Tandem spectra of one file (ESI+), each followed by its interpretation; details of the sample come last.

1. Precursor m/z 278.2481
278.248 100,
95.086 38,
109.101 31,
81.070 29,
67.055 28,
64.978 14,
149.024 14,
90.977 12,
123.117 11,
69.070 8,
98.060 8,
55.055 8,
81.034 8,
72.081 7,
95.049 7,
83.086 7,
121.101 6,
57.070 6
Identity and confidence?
Ion C18H32NO+, likely [M+H]+ of C18H31NO; structure open. Estimated probability 0.77. Observed at 6.4 min.
Annotated peaks: 55.055: C4H7+ | 57.070: C4H9+ | 67.055: C5H7+ | 69.070: C5H9+ | 72.081: C4H10N+ | 81.034: C5H5O+ | 81.070: C6H9+ | 83.086: C6H11+ | 95.049: C6H7O+ | 95.086: C7H11+ | 98.060: C5H8NO+ | 109.101: C8H13+ | 121.101: C9H13+ | 123.117: C9H15+ | 278.248: C18H32NO+ precursor

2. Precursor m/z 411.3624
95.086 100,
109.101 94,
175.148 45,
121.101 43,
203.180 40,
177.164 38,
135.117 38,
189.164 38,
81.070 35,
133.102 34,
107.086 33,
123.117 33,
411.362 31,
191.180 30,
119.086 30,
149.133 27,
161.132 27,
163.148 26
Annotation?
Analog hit: Beta-Boswellic acid | CC1CCC2(C)CCC3(C)C(=CCC4C5(C)CCC(O)C(C)(C(=O)O)C5CCC43C)C2C1C | [M+H-H2O]+ | delta -27.9949 | -CO. That gives C29H47O+. Treat the relationship as a lead only. Observed at 6.7 min.
Annotated peaks: 81.070: C6H9+ | 95.086: C7H11+ | 107.086: C8H11+ | 109.101: C8H13+ | 119.086: C9H11+ | 121.101: C9H13+ | 123.117: C9H15+ | 133.102: C10H13+ | 135.117: C10H15+ | 149.133: C11H17+ | 161.132: C12H17+ | 163.148: C12H19+ | 175.148: C13H19+ | 177.164: C13H21+ | 189.164: C14H21+ | 191.180: C14H23+ | 203.180: C15H23+ | 411.362: C29H47O+ precursor

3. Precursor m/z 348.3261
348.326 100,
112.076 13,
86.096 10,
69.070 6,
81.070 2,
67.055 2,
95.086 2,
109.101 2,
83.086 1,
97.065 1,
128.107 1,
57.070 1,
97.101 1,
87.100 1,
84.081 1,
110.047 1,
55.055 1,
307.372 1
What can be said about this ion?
Composition C23H42NO+; not identified further. Likely class: Piperidines. Estimated probability 1.00. Observed at 7.5 min.
Annotated peaks: 55.055: C4H7+ | 57.070: C4H9+ | 67.055: C5H7+ | 69.070: C5H9+ | 81.070: C6H9+ | 83.086: C6H11+ | 84.081: C5H10N+ | 86.096: C5H12N+ | 95.086: C7H11+ | 97.065: C6H9O+ | 97.101: C7H13+ | 109.101: C8H13+ | 112.076: C6H10NO+ | 128.107: C7H14NO+ | 348.326: C23H42NO+ precursor

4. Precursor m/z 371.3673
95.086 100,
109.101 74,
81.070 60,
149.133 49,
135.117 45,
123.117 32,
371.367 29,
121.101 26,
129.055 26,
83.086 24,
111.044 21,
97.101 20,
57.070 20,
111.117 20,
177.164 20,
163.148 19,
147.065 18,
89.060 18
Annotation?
Composition C27H47+; not identified further. Likely class: Steroids and steroid derivatives. Estimated probability 1.00. Observed at 8.1 min.
Annotated peaks: 57.070: C4H9+ | 81.070: C6H9+ | 83.086: C6H11+ | 95.086: C7H11+ | 97.101: C7H13+ | 109.101: C8H13+ | 111.117: C8H15+ | 121.101: C9H13+ | 123.117: C9H15+ | 135.117: C10H15+ | 149.133: C11H17+ | 163.148: C12H19+ | 177.164: C13H21+ | 371.367: C27H47+ precursor

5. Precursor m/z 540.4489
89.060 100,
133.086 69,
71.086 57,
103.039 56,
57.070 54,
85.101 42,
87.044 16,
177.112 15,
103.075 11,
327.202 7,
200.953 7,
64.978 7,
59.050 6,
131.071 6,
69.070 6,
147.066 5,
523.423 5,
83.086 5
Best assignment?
Ion C28H62NO8+, likely [M+NH4]+ of C28H58O8; structure open. Likely class: Organooxygen compounds. Estimated probability 0.99. Observed at 6.1 min.
Candidates for C28H58O8 [M+NH4]+, with the chance of each: CCCCCCCCCCCCCCOCCOCCOCCOCCOCCOCCOCCO 0.48 | not listed 0.52
Annotated peaks: 57.070: C4H9+ | 59.050: C3H7O+ | 69.070: C5H9+ | 71.086: C5H11+ | 83.086: C6H11+ | 85.101: C6H13+ | 87.044: C4H7O2+ | 103.039: C4H7O3+ | 103.075: C5H11O2+ | 131.071: C6H11O3+ | 147.066: C6H11O4+ | 327.202: C14H31O8+ | 523.423: C28H59O8+

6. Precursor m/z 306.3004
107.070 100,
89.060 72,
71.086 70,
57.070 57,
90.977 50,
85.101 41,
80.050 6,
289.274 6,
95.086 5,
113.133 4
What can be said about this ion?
Ion C17H40NO3+, likely [M+NH4]+ of C17H36O3; structure open. Likely class: Organooxygen compounds. Estimated probability 0.96. Observed at 6.3 min.
Candidates for C17H36O3 [M+NH4]+, with the chance of each: 2-(2-tridecoxyethoxy)ethanol, CCCCCCCCCCCCCOCCOCCO 0.16 | not listed 0.84
Annotated peaks: 57.070: C4H9+ | 71.086: C5H11+ | 85.101: C6H13+ | 95.086: C7H11+ | 107.070: C4H11O3+ | 113.133: C8H17+ | 289.274: C17H37O3+

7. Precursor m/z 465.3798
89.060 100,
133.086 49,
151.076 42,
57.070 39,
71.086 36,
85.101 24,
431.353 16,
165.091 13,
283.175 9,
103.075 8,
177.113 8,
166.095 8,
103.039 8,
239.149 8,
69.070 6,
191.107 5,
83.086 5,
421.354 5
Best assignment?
Ion C25H53O7+, likely [M+H]+ of C25H52O7; structure open. Likely class: Organooxygen compounds. Estimated probability 0.92. Observed at 6.2 min.
Candidates for C25H52O7 [M+H]+, with the chance of each: CCCCCCCCCCCCCOCCOCCOCCOCCOCCOCCO 0.30 | CC(C)CCCCCCCCCCOCCOCCOCCOCCOCCOCCO 0.12 | not listed 0.58
Annotated peaks: 57.070: C4H9+ | 69.070: C5H9+ | 71.086: C5H11+ | 83.086: C6H11+ | 85.101: C6H13+ | 103.039: C4H7O3+ | 103.075: C5H11O2+ | 151.076: C9H11O2+ | 165.091: C10H13O2+ | 191.107: C12H15O2+ | 239.149: C10H23O6+ | 283.175: C12H27O7+ | 421.354: C23H49O6+

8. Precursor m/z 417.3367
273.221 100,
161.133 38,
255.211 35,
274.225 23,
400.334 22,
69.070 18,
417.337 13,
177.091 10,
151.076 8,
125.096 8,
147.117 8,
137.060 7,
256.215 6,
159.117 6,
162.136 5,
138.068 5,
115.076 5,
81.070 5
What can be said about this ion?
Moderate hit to Tigogenin, CC1CCC2(OC1)OC1CC3C4CCC5CC(O)CCC5(C)C4CCC3(C)C1C2C; C27H44O3 as [M+H]+. The formula is firmer than the structure. Belongs to Lipids and lipid-like molecules > Prenol lipids. Observed at 6.9 min.
Annotated peaks: 69.070: C5H9+ | 81.070: C6H9+ | 115.076: C6H11O2+ | 125.096: C8H13O+ | 147.117: C11H15+ | 159.117: C12H15+ | 161.133: C12H17+ | 255.211: C19H27+ | 273.221: C19H29O+ | 417.337: C27H45O3+ precursor

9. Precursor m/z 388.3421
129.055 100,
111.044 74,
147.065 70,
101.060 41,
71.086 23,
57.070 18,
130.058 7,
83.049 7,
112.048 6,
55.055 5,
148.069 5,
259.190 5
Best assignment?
Composition C22H46NO4+; not identified further. Likely class: Fatty Acyls. Estimated probability 1.00. Observed at 7.5 min.
Annotated peaks: 55.055: C4H7+ | 57.070: C4H9+ | 71.086: C5H11+ | 83.049: C5H7O+ | 101.060: C5H9O2+ | 111.044: C6H7O2+ | 129.055: C6H9O3+ | 147.065: C6H11O4+ | 259.190: C14H27O4+

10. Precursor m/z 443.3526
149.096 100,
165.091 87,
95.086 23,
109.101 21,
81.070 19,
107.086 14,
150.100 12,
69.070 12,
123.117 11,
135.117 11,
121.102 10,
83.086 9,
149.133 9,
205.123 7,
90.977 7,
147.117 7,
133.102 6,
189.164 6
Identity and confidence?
Composition C29H47O3+; not identified further. Likely class: Prenol lipids. Estimated probability 0.99. Observed at 6.7 min.
Annotated peaks: 69.070: C5H9+ | 81.070: C6H9+ | 83.086: C6H11+ | 95.086: C7H11+ | 107.086: C8H11+ | 109.101: C8H13+ | 121.102: C9H13+ | 123.117: C9H15+ | 133.102: C10H13+ | 135.117: C10H15+ | 147.117: C11H15+ | 149.096: C10H13O+ | 149.133: C11H17+ | 165.091: C10H13O2+ | 189.164: C14H21+ | 205.123: C13H17O2+

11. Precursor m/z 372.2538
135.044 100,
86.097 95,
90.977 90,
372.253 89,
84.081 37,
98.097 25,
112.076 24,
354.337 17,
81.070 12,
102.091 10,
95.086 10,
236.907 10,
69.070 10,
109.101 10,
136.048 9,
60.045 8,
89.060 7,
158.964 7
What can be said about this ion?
Ion C23H34NO3+, likely [M+H]+ of C23H33NO3; structure open. Likely class: Benzodioxoles. Estimated probability 0.97. Observed at 6.2 min.
Candidates for C23H33NO3 [M+H]+, with the chance of each: 11-(1,3-benzodioxol-5-yl)-1-piperidin-1-ylundec-10-en-1-one, O=C(CCCCCCCCC=Cc1ccc2c(c1)OCO2)N1CCCCC1 (in silico) 0.18 | not listed 0.82
Annotated peaks: 60.045: C2H6NO+ | 69.070: C5H9+ | 81.070: C6H9+ | 84.081: C5H10N+ | 86.097: C5H12N+ | 95.086: C7H11+ | 98.097: C6H12N+ | 102.091: C5H12NO+ | 109.101: C8H13+ | 112.076: C6H10NO+ | 135.044: C8H7O2+ | 372.253: C23H34NO3+ precursor

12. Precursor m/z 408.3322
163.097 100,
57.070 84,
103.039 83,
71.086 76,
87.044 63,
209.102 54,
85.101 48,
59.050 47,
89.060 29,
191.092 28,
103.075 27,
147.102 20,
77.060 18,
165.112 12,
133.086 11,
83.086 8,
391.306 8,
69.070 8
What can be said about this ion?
Ion C21H46NO6+, likely [M+NH4]+ of C21H42O6; structure open. Likely class: Carboxylic acids and derivatives. Estimated probability 0.99. Observed at 6.1 min.
Candidates for C21H42O6 [M+NH4]+, with the chance of each: 2-[2-[2-(2-tridecoxyethoxy)ethoxy]ethoxy]acetic acid, CCCCCCCCCCCCCOCCOCCOCCOCC(=O)O 0.30 | not listed 0.70
Annotated peaks: 57.070: C4H9+ | 59.050: C3H7O+ | 69.070: C5H9+ | 71.086: C5H11+ | 77.060: C3H9O2+ | 83.086: C6H11+ | 85.101: C6H13+ | 87.044: C4H7O2+ | 103.039: C4H7O3+ | 103.075: C5H11O2+ | 147.102: C7H15O3+ | 163.097: C7H15O4+ | 165.112: C7H17O4+ | 191.092: C8H15O5+ | 209.102: C8H17O6+ | 391.306: C21H43O6+

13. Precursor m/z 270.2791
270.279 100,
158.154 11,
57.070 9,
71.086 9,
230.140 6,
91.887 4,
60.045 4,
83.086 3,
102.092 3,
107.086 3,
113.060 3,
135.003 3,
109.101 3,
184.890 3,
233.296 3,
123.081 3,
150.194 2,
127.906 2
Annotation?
Composition C17H36NO+; not identified further. Estimated probability 0.91. Observed at 6.7 min.
Candidates for C17H35NO [M+H]+, with the chance of each: Capsi-amide, CC(=O)NCCCCCCCCCCCCC(C)C 0.34 | N-dodecylpentanamide, CCCCCCCCCCCCNC(=O)CCCC 0.11 | N-Methyl hexadecanamide, CCCCCCCCCCCCCCCC(=O)NC 0.06 | 7-methyl-N-octyloctanamide, CCCCCCCCNC(=O)CCCCCC(C)C 0.05 | not listed 0.44
Annotated peaks: 57.070: C4H9+ | 60.045: C2H6NO+ | 71.086: C5H11+ | 83.086: C6H11+ | 102.092: C5H12NO+ | 107.086: C8H11+ | 109.101: C8H13+ | 158.154: C9H20NO+ | 270.279: C17H36NO+ precursor

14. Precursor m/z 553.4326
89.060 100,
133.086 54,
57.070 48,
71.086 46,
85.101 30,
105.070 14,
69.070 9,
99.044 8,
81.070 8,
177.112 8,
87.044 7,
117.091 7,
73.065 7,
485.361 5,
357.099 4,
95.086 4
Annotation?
Ion C29H61O9+, likely [M+H]+ of C29H60O9; structure open. Likely class: Organooxygen compounds. Estimated probability 0.96. Observed at 6.0 min.
Candidates for C29H60O9 [M+H]+, with the chance of each: CCCCCCCCCCCCCOCCOCCOCCOCCOCCOCCOCCOCCO 0.27 | CCCCCCC(C)CCCCCOCCOCCOCCOCCOCCOCCOCCOCCO (in silico) 0.03 | not listed 0.70
Annotated peaks: 57.070: C4H9+ | 69.070: C5H9+ | 71.086: C5H11+ | 73.065: C4H9O+ | 81.070: C6H9+ | 85.101: C6H13+ | 87.044: C4H7O2+ | 89.060: C4H9O2+ | 95.086: C7H11+ | 99.044: C5H7O2+ | 105.070: C8H9+ | 117.091: C6H13O2+ | 133.086: C6H13O3+ | 177.112: C8H17O4+

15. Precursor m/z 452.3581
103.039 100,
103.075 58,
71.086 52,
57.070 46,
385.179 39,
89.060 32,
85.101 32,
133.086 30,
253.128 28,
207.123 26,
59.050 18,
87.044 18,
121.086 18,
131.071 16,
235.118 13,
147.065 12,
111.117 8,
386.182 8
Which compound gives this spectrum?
Ion C23H50NO7+, likely [M+NH4]+ of C23H46O7; structure open. Likely class: Carboxylic acids and derivatives. Estimated probability 0.98. Observed at 6.0 min.
Candidates for C23H46O7 [M+NH4]+, with the chance of each: CCCCCCCCCCCCCOCCOCCOCCOCCOCC(=O)O 0.30 | CCCCCCCCCCCCCOC(=O)COCCOCCOCCOCCO 0.18 | not listed 0.52
Annotated peaks: 57.070: C4H9+ | 59.050: C3H7O+ | 71.086: C5H11+ | 85.101: C6H13+ | 87.044: C4H7O2+ | 89.060: C4H9O2+ | 103.039: C4H7O3+ | 103.075: C5H11O2+ | 111.117: C8H15+ | 121.086: C5H13O3+ | 131.071: C6H11O3+ | 133.086: C6H13O3+ | 147.065: C6H11O4+ | 207.123: C9H19O5+ | 235.118: C10H19O6+ | 253.128: C10H21O7+

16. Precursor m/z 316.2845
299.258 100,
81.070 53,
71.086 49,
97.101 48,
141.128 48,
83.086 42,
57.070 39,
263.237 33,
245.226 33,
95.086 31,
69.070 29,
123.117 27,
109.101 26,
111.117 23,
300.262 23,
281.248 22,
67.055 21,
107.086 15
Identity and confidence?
Composition C18H38NO3+; not identified further. Likely class: Fatty Acyls. Estimated probability 1.00. Observed at 6.1 min.
Annotated peaks: 57.070: C4H9+ | 67.055: C5H7+ | 69.070: C5H9+ | 71.086: C5H11+ | 81.070: C6H9+ | 83.086: C6H11+ | 95.086: C7H11+ | 97.101: C7H13+ | 107.086: C8H11+ | 109.101: C8H13+ | 111.117: C8H15+ | 123.117: C9H15+ | 141.128: C9H17O+ | 245.226: C18H29+ | 263.237: C18H31O+ | 281.248: C18H33O2+ | 299.258: C18H35O3+

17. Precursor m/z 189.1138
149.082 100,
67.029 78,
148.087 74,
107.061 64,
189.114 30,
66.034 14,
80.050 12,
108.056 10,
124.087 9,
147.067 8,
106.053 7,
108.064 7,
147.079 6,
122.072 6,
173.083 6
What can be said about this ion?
Tentative composition C10H13N4+. Estimated probability 0.69. Observed at 7.6 min.
Annotated peaks: 66.034: C4H4N+ | 67.029: C3H3N2+ | 80.050: C5H6N+ | 107.061: C6H7N2+ | 108.056: C5H6N3+ | 122.072: C6H8N3+ | 124.087: C6H10N3+ | 147.067: C7H7N4+ | 148.087: C8H10N3+ | 149.082: C7H9N4+ | 173.083: C9H9N4+ | 189.114: C10H13N4+ precursor

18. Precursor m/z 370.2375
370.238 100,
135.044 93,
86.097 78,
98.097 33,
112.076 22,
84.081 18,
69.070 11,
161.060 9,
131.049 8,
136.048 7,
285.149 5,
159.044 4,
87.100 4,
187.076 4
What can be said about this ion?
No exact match. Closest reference: Piperolein B, O=C(CCCCCCC=Cc1ccc2c(c1)OCO2)N1CCCCC1 ([M+H]+ 344.2220), shifted by +26.0157 (+C2H2). That gives C23H31NO3 ([M+H]+). Most simply C2H2 more (two carbons and a double bond), position undetermined. The link is tentative. Observed at 6.1 min.
Annotated peaks: 69.070: C5H9+ | 84.081: C5H10N+ | 86.097: C5H12N+ | 98.097: C6H12N+ | 112.076: C6H10NO+ | 131.049: C9H7O+ | 135.044: C8H7O2+ | 161.060: C10H9O2+ | 187.076: C12H11O2+ | 285.149: C18H21O3+ | 370.238: C23H32NO3+ precursor

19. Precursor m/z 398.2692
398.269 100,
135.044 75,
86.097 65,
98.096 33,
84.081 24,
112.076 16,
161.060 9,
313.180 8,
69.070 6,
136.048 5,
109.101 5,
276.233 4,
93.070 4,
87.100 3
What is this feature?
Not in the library, but it fragments like Piperolein B (O=C(CCCCCCC=Cc1ccc2c(c1)OCO2)N1CCCCC1) offset by +54.0470 = +C4H6. Formula C25H35NO3, [M+H]+. Treat the relationship as a lead only. Observed at 6.6 min.
Annotated peaks: 69.070: C5H9+ | 84.081: C5H10N+ | 86.097: C5H12N+ | 98.096: C6H12N+ | 112.076: C6H10NO+ | 135.044: C8H7O2+ | 161.060: C10H9O2+ | 276.233: C18H30NO+ | 313.180: C20H25O3+ | 398.269: C25H36NO3+ precursor

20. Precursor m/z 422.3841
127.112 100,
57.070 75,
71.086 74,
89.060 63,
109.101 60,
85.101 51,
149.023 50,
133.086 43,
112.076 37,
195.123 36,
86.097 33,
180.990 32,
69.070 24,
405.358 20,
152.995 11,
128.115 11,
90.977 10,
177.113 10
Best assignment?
Composition C23H52NO5+; not identified further. Estimated probability 0.98. Observed at 6.5 min.
Annotated peaks: 57.070: C4H9+ | 69.070: C5H9+ | 71.086: C5H11+ | 85.101: C6H13+ | 109.101: C8H13+ | 127.112: C8H15O+ | 195.123: C8H19O5+ | 405.358: C23H49O5+

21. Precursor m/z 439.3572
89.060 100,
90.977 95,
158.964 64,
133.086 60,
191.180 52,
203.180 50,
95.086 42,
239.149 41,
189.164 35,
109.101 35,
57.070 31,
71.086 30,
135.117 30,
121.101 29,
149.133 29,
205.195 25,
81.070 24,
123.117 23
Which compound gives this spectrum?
Composition C30H47O2+; not identified further. Likely class: Prenol lipids. Estimated probability 1.00. Observed at 6.5 min.
Candidates, with the chance of each: Oleanolic acid, CC1(C)CCC2(C(=O)O)CCC3(C)C(=CCC4C5(C)CCC(O)C(C)(C)C5CCC43C)C2C1 as [M+H-H2O]+ 0.15 | CC1(C)CCC2(C(=O)O)CCC3(C)C(=CCC4C5(C)CC=CC(C)(C)C5CCC43C)C2C1 as [M+H]+ 0.08 | Ursolic acid (Malol), CC1CC(C(=O)O)C2CCC3(C)C(=CCC4C5(C)CCC(O)C(C)(C)C5CCC43C)C2C1C as [M+H-H2O]+ 0.06 | Betulinic Acid, C=C(C)C1CCC2(C(=O)O)CCC3(C)C(CCC4C5(C)CCC(O)C(C)(C)C5CCC43C)C12 as [M+H-H2O]+ 0.06 | CC1CCC2(C(=O)O)CCC3(C)C(=CCC4C5(C)CC=CC(C)(C)C5CCC43C)C2C1C as [M+H]+ 0.04 | not listed 0.61
Annotated peaks: 57.070: C4H9+ | 71.086: C5H11+ | 81.070: C6H9+ | 95.086: C7H11+ | 109.101: C8H13+ | 121.101: C9H13+ | 123.117: C9H15+ | 135.117: C10H15+ | 149.133: C11H17+ | 189.164: C14H21+ | 191.180: C14H23+ | 203.180: C15H23+ | 205.195: C15H25+

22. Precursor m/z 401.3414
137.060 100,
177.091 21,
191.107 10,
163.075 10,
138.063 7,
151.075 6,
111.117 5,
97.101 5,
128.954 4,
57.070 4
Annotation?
Composition C27H45O2+; not identified further. Likely class: Prenol lipids. Estimated probability 0.99. Observed at 6.9 min.
Candidates for C27H44O2 [M+H]+, with the chance of each: CC(=CCCC1(C)CCc2cc(O)cc(C)c2O1)CCCC(C)CCCC(C)C 0.30 | not listed 0.70
Annotated peaks: 57.070: C4H9+ | 97.101: C7H13+ | 111.117: C8H15+ | 137.060: C8H9O2+ | 151.075: C9H11O2+ | 163.075: C10H11O2+ | 177.091: C11H13O2+ | 191.107: C12H15O2+

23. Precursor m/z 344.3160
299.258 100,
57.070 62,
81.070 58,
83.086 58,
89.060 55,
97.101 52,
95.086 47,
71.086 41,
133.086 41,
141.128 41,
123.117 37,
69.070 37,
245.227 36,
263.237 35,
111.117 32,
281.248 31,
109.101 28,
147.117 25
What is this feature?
Ion C20H42NO3+, likely [M+NH4]+ of C20H38O3; structure open. Estimated probability 0.95. Observed at 7.1 min.
Annotated peaks: 57.070: C4H9+ | 69.070: C5H9+ | 71.086: C5H11+ | 81.070: C6H9+ | 83.086: C6H11+ | 95.086: C7H11+ | 97.101: C7H13+ | 109.101: C8H13+ | 111.117: C8H15+ | 123.117: C9H15+ | 141.128: C9H17O+ | 147.117: C11H15+ | 245.227: C18H29+ | 263.237: C18H31O+ | 281.248: C18H33O2+ | 299.258: C18H35O3+

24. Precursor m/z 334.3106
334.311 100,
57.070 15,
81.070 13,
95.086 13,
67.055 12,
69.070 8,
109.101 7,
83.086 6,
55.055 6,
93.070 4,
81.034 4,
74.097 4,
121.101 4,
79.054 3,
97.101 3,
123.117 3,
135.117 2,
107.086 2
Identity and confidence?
Composition C22H40NO+; not identified further. Likely class: Fatty Acyls. Estimated probability 1.00. Observed at 7.0 min.
Annotated peaks: 55.055: C4H7+ | 57.070: C4H9+ | 67.055: C5H7+ | 69.070: C5H9+ | 74.097: C4H12N+ | 79.054: C6H7+ | 81.034: C5H5O+ | 81.070: C6H9+ | 83.086: C6H11+ | 93.070: C7H9+ | 95.086: C7H11+ | 97.101: C7H13+ | 107.086: C8H11+ | 109.101: C8H13+ | 121.101: C9H13+ | 123.117: C9H15+ | 135.117: C10H15+ | 334.311: C22H40NO+ precursor

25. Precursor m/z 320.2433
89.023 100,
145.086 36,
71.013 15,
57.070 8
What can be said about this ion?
Composition C16H34NO5+; not identified further. Estimated probability 0.99. Observed at 6.2 min.
Annotated peaks: 57.070: C4H9+ | 71.013: C3H3O2+ | 89.023: C3H5O3+ | 145.086: C7H13O3+

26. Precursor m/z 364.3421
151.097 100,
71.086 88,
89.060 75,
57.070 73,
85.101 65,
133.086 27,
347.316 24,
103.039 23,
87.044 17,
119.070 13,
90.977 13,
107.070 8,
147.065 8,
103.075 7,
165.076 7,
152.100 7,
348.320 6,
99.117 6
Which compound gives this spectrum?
Ion C20H46NO4+, likely [M+NH4]+ of C20H42O4; structure open. Likely class: Organooxygen compounds. Estimated probability 0.99. Observed at 6.3 min.
Candidates for C20H42O4 [M+NH4]+, with the chance of each: 2-[2-(2-tetradecoxyethoxy)ethoxy]ethanol, CCCCCCCCCCCCCCOCCOCCOCCO 0.44 | not listed 0.56
Annotated peaks: 57.070: C4H9+ | 71.086: C5H11+ | 85.101: C6H13+ | 87.044: C4H7O2+ | 99.117: C7H15+ | 103.039: C4H7O3+ | 103.075: C5H11O2+ | 107.070: C4H11O3+ | 119.070: C5H11O3+ | 151.097: C6H15O4+ | 347.316: C20H43O4+

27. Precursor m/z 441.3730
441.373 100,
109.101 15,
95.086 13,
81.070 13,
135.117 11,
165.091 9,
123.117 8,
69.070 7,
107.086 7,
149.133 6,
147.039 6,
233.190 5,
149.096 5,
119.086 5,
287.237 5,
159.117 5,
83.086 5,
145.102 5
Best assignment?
Composition C30H49O2+; not identified further. Likely class: Prenol lipids. Estimated probability 1.00. Observed at 7.4 min.
Annotated peaks: 69.070: C5H9+ | 81.070: C6H9+ | 83.086: C6H11+ | 95.086: C7H11+ | 107.086: C8H11+ | 109.101: C8H13+ | 119.086: C9H11+ | 123.117: C9H15+ | 135.117: C10H15+ | 145.102: C11H13+ | 149.096: C10H13O+ | 149.133: C11H17+ | 159.117: C12H15+ | 165.091: C10H13O2+ | 233.190: C16H25O+ | 287.237: C20H31O+ | 441.373: C30H49O2+ precursor

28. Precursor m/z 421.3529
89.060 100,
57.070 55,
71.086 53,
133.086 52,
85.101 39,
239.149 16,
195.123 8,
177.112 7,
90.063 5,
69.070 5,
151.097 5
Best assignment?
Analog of Laureth-5 (CCCCCCCCCCCCOCCOCCOCCOCCOCCO); mass difference +14.0157, +CH2. That gives C23H48O6 ([M+H]+). Most simply one more CH2 (methylated form or homolog), position undetermined. Treat the relationship as a lead only. Observed at 6.0 min.
Annotated peaks: 57.070: C4H9+ | 69.070: C5H9+ | 71.086: C5H11+ | 85.101: C6H13+ | 151.097: C6H15O4+ | 195.123: C8H19O5+ | 239.149: C10H23O6+

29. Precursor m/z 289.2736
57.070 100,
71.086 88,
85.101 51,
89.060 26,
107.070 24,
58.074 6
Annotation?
Ion C17H37O3+, likely [M+H]+ of C17H36O3; structure open. Likely class: Organooxygen compounds. Estimated probability 0.99. Observed at 6.1 min.
Candidates for C17H36O3 [M+H]+, with the chance of each: 2-(2-tridecoxyethoxy)ethanol, CCCCCCCCCCCCCOCCOCCO 0.27 | not listed 0.73
Annotated peaks: 57.070: C4H9+ | 71.086: C5H11+ | 85.101: C6H13+ | 107.070: C4H11O3+

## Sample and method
Species: Homo sapiens
Instrument: Q Exactive
Study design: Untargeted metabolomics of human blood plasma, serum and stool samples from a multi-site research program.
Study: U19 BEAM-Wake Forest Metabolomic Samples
Keywords: Serum, Plasma, Fecal
